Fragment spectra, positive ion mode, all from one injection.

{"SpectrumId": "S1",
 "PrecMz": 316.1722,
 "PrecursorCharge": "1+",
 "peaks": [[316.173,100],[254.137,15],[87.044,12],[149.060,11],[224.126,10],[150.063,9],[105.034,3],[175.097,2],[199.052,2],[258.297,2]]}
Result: Not annotated. Retention time: 1.6 min.

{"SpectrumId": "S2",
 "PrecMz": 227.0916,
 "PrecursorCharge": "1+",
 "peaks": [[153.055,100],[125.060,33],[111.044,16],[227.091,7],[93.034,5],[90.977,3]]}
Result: Main product ions: 153.055 C8H9O3+, 125.060 C7H9O2+, 111.044 C6H7O2+, 93.034 C6H5O+. Ion C11H15O5+, likely [M+H]+ of C11H14O5; structure open. (p = 0.99). Retention time: 1.7 min.
Possible structures for C11H14O5 [M+H]+ (probability): 2-(4-hydroxy-3-methoxyphenyl)-1,3-dioxan-5-ol, COc1cc(C2OCC(O)CO2)ccc1O (0.13) | not listed (0.87)

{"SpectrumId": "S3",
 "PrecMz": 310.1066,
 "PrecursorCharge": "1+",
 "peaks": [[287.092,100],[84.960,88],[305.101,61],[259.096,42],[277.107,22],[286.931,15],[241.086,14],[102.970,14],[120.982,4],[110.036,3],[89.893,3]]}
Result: No annotation. Retention time: 1.7 min.

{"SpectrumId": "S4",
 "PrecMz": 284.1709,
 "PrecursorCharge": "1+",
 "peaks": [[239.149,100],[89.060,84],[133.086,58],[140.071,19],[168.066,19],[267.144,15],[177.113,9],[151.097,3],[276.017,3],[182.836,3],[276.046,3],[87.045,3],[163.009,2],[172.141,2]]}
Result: Main product ions: 239.149 C10H23O6+, 168.066 C8H10NO3+, 133.086 C6H13O3+, 89.060 C4H9O2+. Ion C11H26NO7+, likely [M+NH4]+ of C11H22O7; structure open. (p = 0.98). Retention time: 1.8 min.
Possible structures for C11H22O7 [M+NH4]+ (probability): O=COCCOCCOCCOCCOCCO (in silico) (0.21) | not listed (0.79)

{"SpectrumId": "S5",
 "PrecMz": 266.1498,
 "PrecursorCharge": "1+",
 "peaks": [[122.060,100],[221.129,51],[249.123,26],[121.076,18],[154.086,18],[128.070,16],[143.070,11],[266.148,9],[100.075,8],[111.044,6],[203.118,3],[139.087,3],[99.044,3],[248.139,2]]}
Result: Peaks explained: 249.123 C13H17N2O3+, 221.129 C12H17N2O2+, 122.060 C7H8NO+, 121.076 C7H9N2+. Ion C13H20N3O3+, likely [M+H]+ of C13H19N3O3; structure open. (p = 0.84). Retention time: 1.8 min.

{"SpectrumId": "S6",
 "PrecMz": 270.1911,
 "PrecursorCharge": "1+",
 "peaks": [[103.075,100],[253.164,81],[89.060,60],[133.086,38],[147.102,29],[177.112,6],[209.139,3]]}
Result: Main product ions: 253.164 C11H25O6+, 177.112 C8H17O4+, 147.102 C7H15O3+, 133.086 C6H13O3+, 103.075 C5H11O2+, 89.060 C4H9O2+. C11H24O6, seen as [M+NH4]+; assigned to 2,5,8,11,14-Pentaoxahexadecan-16-ol, COCCOCCOCCOCCOCCO. (p = 0.95). Retention time: 1.8 min.
Possible structures for C11H24O6 [M+NH4]+ (probability): 2,5,8,11,14-Pentaoxahexadecan-16-ol, COCCOCCOCCOCCOCCO (0.95) | not listed (0.05)

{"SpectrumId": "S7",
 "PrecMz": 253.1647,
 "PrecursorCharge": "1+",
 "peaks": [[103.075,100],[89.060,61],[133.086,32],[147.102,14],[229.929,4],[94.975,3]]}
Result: Assigned ions: 147.102 C7H15O3+, 133.086 C6H13O3+, 103.075 C5H11O2+, 89.060 C4H9O2+. Composition C11H25O6+; not identified further. (p = 1.00). Retention time: 1.8 min.

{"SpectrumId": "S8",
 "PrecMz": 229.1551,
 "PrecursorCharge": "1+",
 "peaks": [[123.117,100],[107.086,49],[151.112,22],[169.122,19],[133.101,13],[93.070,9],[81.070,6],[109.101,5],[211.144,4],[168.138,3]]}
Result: Ion C11H21N2O3+, likely [M+H]+ of C11H20N2O3; structure open. (p = 0.97). Retention time: 1.8 min.

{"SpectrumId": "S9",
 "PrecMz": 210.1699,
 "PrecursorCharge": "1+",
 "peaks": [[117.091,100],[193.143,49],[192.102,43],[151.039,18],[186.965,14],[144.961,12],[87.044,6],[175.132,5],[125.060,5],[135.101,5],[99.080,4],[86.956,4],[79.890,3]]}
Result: Composition C9H24NO4+; not identified further. Another ion of the same compound would help confirm this. (p = 0.95). Retention time: 1.8 min.

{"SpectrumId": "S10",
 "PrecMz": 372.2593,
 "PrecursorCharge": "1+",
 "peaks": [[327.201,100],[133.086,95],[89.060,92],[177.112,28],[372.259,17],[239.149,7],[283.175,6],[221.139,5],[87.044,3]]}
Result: Fragments: 327.201 C14H31O8+, 133.086 C6H13O3+, 89.060 C4H9O2+. Ion C16H38NO8+, likely [M+NH4]+ of C16H34O8; structure open. (p = 0.96). Retention time: 1.8 min.
Possible structures for C16H34O8 [M+NH4]+ (probability): CCOCCOCCOCCOCCOCCOCCOCCO (0.20) | not listed (0.80)

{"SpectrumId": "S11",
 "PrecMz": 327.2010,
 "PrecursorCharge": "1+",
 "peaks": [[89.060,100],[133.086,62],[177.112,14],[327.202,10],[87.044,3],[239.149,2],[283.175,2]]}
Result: Assigned ions: 177.112 C8H17O4+, 133.086 C6H13O3+, 89.060 C4H9O2+. Composition C14H31O8+; not identified further. Likely class: Organooxygen compounds. (p = 1.00). Retention time: 1.8 min.

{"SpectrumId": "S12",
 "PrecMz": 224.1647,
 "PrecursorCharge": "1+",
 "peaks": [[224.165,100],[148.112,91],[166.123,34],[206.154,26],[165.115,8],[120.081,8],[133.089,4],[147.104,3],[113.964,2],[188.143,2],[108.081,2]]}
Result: Ion C13H22NO2+, likely [M+H]+ of C13H21NO2; structure open. Likely class: Benzene and substituted derivatives. (p = 1.00). Retention time: 1.9 min.
Possible structures for C13H21NO2 [M+H]+ (probability): 2-[N-(1-hydroxypropan-2-yl)-4-methylanilino]propan-1-ol, Cc1ccc(N(C(C)CO)C(C)CO)cc1 (0.08) | 2-[N-(1-hydroxypropan-2-yl)-3-methylanilino]propan-1-ol, Cc1cccc(N(C(C)CO)C(C)CO)c1 (0.03) | not listed (0.89)

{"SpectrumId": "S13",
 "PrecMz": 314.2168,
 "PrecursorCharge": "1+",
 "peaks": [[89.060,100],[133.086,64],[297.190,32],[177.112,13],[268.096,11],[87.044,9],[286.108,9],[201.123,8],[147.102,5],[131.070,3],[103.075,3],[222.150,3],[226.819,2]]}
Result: Fragments: 297.190 C13H29O7+, 133.086 C6H13O3+, 89.060 C4H9O2+, 87.044 C4H7O2+. Ion C13H32NO7+, likely [M+NH4]+ of C13H28O7; structure open. (p = 0.97). Retention time: 1.9 min.
Possible structures for C13H28O7 [M+NH4]+ (probability): hexaethylene glycol monomethyl ether, COCCOCCOCCOCCOCCOCCO (0.30) | OCCCOCCOCCOCCOCCOCCO (0.25) | CC(O)COCCOCCOCCOCCOCCO (0.07) | not listed (0.38)

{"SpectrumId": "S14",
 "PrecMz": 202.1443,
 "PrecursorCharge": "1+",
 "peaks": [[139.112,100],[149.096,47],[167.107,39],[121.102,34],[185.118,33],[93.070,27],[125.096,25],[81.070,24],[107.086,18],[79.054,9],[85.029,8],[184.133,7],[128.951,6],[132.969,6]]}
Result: Peaks explained: 149.096 C10H13O+, 139.112 C9H15O+. Composition C10H20NO3+; not identified further. (p = 1.00). Retention time: 2.0 min.

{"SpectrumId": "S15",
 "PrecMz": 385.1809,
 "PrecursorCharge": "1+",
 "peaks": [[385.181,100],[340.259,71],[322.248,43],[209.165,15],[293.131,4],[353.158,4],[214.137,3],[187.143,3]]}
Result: No confident match or formula. Retention time: 2.0 min.

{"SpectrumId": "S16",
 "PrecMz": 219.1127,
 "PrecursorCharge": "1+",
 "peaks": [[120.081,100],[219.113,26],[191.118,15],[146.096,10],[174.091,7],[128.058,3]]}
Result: Composition C12H15N2O2+; not identified further. (p = 1.00). Retention time: 2.0 min.
Possible structures for C12H14N2O2 [M+H]+ (probability): Cyclo(L-Phe-Ala), CC1NC(=O)C(Cc2ccccc2)NC1=O (0.46) | not listed (0.54)

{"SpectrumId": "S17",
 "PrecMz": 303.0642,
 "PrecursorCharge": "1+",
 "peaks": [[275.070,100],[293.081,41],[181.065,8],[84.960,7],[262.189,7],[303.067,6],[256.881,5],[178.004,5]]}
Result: No confident match or formula. Retention time: 2.0 min.

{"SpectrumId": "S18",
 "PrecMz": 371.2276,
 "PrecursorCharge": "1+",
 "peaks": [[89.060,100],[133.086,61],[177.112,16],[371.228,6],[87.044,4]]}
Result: Composition C16H35O9+; not identified further. (p = 0.99). Retention time: 2.0 min.

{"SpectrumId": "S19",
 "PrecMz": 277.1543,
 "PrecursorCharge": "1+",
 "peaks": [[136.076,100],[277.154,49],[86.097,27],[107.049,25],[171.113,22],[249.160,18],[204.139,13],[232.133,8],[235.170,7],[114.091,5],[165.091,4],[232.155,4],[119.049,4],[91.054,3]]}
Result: Marker ions: 136.076 tyrosine immonium, 107.049 hydroxybenzyl, 86.097 leucine/isoleucine immonium. Level 2: Cyclo(Tyr-Leu) | C15H20N2O3 | [M+H]+ | c1(O)ccc(CC2NC(=O)C(CC(C)C)NC2=O)cc1 Stereochemistry is not determined. Retention time: 2.0 min.

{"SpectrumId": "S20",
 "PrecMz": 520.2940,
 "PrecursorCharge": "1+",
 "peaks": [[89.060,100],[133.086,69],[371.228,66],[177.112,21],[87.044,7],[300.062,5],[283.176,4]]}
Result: Fragment formulas: 133.086 C6H13O3+, 89.060 C4H9O2+. Ion C21H46NO13+, likely [M+NH4]+ of C21H42O13; structure open. Likely class: Organooxygen compounds. (p = 0.93). Retention time: 2.1 min.
Possible structures for C21H42O13 [M+NH4]+ (probability): OCCOCCOCCOCCOCCOCCOCCOCCOC1OCC(O)C(O)C1O (in silico) (0.10) | OCCOCCOCCOCCOCCOCCOCCOCCOC1OC(CO)C(O)C1O (in silico) (0.05) | not listed (0.85)

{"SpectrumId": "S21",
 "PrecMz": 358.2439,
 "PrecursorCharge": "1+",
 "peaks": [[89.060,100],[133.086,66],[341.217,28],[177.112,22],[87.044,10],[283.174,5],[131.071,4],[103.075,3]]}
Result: Fragment formulas: 341.217 C15H33O8+, 283.174 C12H27O7+, 177.112 C8H17O4+, 133.086 C6H13O3+, 89.060 C4H9O2+, 87.044 C4H7O2+. Ion C15H36NO8+, likely [M+NH4]+ of C15H32O8; structure open. (p = 1.00). Retention time: 2.1 min.
Possible structures for C15H32O8 [M+NH4]+ (probability): COCCOCCOCCOCCOCCOCCOCCO (0.30) | OCCCOCCOCCOCCOCCOCCOCCO (0.19) | CC(O)COCCOCCOCCOCCOCCOCCO (0.17) | CC(CO)OCCOCCOCCOCCOCCOCCO (in silico) (0.03) | not listed (0.31)

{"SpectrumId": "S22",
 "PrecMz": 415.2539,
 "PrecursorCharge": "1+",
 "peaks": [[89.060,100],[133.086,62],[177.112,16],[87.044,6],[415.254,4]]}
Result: Main product ions: 133.086 C6H13O3+, 89.060 C4H9O2+. C18H38O10, [M+H]+: Nonaethylene glycol or an isomer (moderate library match). OCCOCCOCCOCCOCCOCCOCCOCCOCCO. Retention time: 2.1 min.

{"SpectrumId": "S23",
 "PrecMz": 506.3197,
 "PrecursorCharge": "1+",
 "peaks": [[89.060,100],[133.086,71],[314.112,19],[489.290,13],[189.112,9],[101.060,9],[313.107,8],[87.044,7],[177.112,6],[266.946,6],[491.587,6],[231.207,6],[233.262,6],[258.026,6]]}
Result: Assigned ions: 489.290 C21H45O12+, 133.086 C6H13O3+, 89.060 C4H9O2+. Ion C21H48NO12+, likely [M+NH4]+ of C21H44O12; structure open. (p = 0.95). Retention time: 2.1 min.
Possible structures for C21H44O12 [M+NH4]+ (probability): OCCOCCOCCOCCOCCOCC(O)COCCOCCOCCOCCO (in silico) (0.06) | OCCOCCOCCOCCOCCOCCOCC(O)COCCOCCOCCO (in silico) (0.06) | not listed (0.88)

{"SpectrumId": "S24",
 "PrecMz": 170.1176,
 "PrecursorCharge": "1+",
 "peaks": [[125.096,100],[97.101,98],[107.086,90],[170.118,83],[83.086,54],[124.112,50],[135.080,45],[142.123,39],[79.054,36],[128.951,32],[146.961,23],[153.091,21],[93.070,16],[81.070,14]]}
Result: Peaks explained: 125.096 C8H13O+, 107.086 C8H11+, 97.101 C7H13+, 83.086 C6H11+. Composition C9H16NO2+; not identified further. (p = 1.00). Retention time: 2.2 min.

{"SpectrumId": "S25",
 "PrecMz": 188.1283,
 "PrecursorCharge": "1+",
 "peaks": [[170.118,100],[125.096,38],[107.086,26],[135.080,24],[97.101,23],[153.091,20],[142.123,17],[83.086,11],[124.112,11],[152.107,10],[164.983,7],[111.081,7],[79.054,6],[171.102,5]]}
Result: Ion C9H18NO3+, likely [M+H]+ of C9H17NO3; structure open. (p = 0.98). Retention time: 2.2 min.
Possible structures for C9H17NO3 [M+H]+ (probability): 9-amino-9-oxononanoic acid, NC(=O)CCCCCCCC(=O)O (0.33) | 8-amino-7-oxononanoic acid, CC(N)C(=O)CCCCCC(=O)O (0.07) | 8-amino-2-methyl-8-oxooctanoic acid, CC(CCCCCC(N)=O)C(=O)O (0.05) | not listed (0.55)

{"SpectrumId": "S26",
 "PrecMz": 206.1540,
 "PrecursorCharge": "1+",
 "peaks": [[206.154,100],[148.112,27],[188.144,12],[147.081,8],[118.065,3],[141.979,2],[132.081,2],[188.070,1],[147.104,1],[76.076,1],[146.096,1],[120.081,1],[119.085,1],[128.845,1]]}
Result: Main product ions: 188.144 C13H18N+, 148.112 C10H14N+. Composition C13H20NO+; not identified further. (p = 0.99). Retention time: 2.2 min.

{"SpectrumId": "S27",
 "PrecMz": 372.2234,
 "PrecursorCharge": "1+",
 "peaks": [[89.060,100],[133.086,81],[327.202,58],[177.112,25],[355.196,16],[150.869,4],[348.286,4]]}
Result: Peaks explained: 355.196 C15H31O9+, 327.202 C14H31O8+, 177.112 C8H17O4+, 133.086 C6H13O3+, 89.060 C4H9O2+. Ion C15H34NO9+, likely [M+NH4]+ of C15H30O9; structure open. (p = 0.94). Retention time: 2.2 min.
Possible structures for C15H30O9 [M+NH4]+ (probability): O=C(O)CCOCCOCCOCCOCCOCCOCCO (0.43) | COC(=O)COCCOCCOCCOCCOCCOCCO (0.09) | not listed (0.48)

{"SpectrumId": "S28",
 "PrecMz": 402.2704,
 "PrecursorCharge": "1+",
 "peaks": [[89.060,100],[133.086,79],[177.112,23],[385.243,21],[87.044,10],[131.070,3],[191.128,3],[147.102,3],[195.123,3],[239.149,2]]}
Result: Ion C17H40NO9+, likely [M+NH4]+ of C17H36O9; structure open. Likely class: Organooxygen compounds. (p = 0.98). Retention time: 2.2 min.
Possible structures for C17H36O9 [M+NH4]+ (probability): COCCOCCOCCOCCOCCOCCOCCOCCO (0.23) | OCCOCCOCCOCCCOCCOCCOCCOCCO (in silico) (0.06) | OCCOCCOCCCOCCOCCOCCOCCOCCO (in silico) (0.03) | not listed (0.68)

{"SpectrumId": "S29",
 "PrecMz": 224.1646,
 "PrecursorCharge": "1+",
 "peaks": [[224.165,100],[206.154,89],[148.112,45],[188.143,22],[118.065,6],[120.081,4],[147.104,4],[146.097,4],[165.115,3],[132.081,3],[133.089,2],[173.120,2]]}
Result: Fragment formulas: 206.154 C13H20NO+, 188.143 C13H18N+, 148.112 C10H14N+. Ion C13H22NO2+, likely [M+H]+ of C13H21NO2; structure open. (p = 1.00). Retention time: 2.2 min.
Possible structures for C13H21NO2 [M+H]+ (probability): 1-[N-(2-hydroxypropyl)-4-methylanilino]propan-2-ol, Cc1ccc(N(CC(C)O)CC(C)O)cc1 (0.34) | 1-[N-(2-hydroxypropyl)-3-methylanilino]propan-2-ol, Cc1cccc(N(CC(C)O)CC(C)O)c1 (0.15) | 1-[N-(2-hydroxypropyl)-2-methylanilino]propan-2-ol, Cc1ccccc1N(CC(C)O)CC(C)O (0.06) | not listed (0.45)

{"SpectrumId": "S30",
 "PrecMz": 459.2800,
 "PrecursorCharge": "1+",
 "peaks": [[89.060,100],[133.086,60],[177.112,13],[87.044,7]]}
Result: Main product ions: 133.086 C6H13O3+, 89.060 C4H9O2+. C20H42O11, seen as [M+H]+; assigned to decaethylene glycol, OCCOCCOCCOCCOCCOCCOCCOCCOCCOCCO. (p = 0.92). Retention time: 2.2 min.
Possible structures for C20H42O11 [M+H]+ (probability): decaethylene glycol, OCCOCCOCCOCCOCCOCCOCCOCCOCCOCCO (0.92) | not listed (0.08)

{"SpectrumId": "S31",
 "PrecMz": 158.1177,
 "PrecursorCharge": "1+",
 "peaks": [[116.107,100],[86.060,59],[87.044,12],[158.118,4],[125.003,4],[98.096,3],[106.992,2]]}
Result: Fragment formulas: 116.107 C6H14NO+, 87.044 C4H7O2+, 86.060 C4H8NO+. Ion C8H16NO2+, likely [M+H]+ of C8H15NO2; structure open. (p = 0.91). Retention time: 2.3 min.

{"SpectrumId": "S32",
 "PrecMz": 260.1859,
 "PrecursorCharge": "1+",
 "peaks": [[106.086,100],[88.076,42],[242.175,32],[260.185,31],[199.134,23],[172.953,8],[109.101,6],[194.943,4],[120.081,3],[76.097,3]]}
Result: Main product ions: 106.086 C4H12NO2+, 88.076 C4H10NO+. Composition C13H26NO4+; not identified further. (p = 1.00). Retention time: 2.3 min.

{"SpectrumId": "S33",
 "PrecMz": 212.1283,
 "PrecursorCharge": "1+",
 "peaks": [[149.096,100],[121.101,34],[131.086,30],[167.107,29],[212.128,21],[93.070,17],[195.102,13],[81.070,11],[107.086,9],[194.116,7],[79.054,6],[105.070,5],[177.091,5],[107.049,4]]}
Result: Main product ions: 167.107 C10H15O2+, 149.096 C10H13O+, 131.086 C10H11+, 121.101 C9H13+. Composition C11H18NO3+; not identified further. (p = 0.99). Retention time: 2.3 min.

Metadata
Sample origin: Amycolatopsis
Instrument: Q-Exactive
Preparation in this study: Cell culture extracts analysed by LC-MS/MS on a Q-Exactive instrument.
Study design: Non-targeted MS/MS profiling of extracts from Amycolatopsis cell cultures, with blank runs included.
Material: cell culture extract
Method: Q-Exactive LC-MS/MS
Dataset: Amycolatopsis Extracts
